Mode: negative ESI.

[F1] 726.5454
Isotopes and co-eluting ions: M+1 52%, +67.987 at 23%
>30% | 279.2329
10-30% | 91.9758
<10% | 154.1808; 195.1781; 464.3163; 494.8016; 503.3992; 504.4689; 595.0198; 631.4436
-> Likely formula C41H78NO7P ([M-H]-, ion C41H77NO7P-). Likely class: Glycerophospholipids. Observed at 13.0 min. CE 27.5.
Peaks:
464.3163 C23H47NO6P-
279.2329 C18H31O2-

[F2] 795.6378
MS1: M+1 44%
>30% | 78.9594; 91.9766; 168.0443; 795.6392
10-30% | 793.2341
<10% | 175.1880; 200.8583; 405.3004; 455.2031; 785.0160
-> Ion formula C46H88N2O6P-; adduct and structure open. Another ion of the same compound would help confirm this. Observed at 13.1 min. CE 27.5.
Peaks:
795.6392 precursor
168.0443 C4H11NO4P-
78.9594 O3P-

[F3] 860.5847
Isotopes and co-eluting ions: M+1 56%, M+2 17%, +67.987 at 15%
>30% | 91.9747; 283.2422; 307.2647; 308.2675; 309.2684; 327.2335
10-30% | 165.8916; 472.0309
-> Unknown. Observed at 13.3 min. CE 27.5.

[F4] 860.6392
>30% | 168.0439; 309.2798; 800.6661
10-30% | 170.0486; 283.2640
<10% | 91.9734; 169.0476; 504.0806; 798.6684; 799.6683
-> Likely formula C46H90NO8P ([M+HCOO]-, ion C47H91NO10P-). Likely class: Glycerophospholipids. Observed at 15.0 min. CE 27.5.
Peaks:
309.2798 C20H37O2-
283.2640 C18H35O2-
168.0439 C4H11NO4P-

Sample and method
Instrument: Thermo Q Exactive Orbitrap
Study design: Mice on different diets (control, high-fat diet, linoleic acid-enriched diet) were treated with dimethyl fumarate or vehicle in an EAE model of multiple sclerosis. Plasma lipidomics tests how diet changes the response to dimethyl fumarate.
Run type: pooled QC
Run details: material: Blood (plasma); chromatography: Reversed phase; Thermo Acclaim C30 (150 x 2.1mm,3um)
Title: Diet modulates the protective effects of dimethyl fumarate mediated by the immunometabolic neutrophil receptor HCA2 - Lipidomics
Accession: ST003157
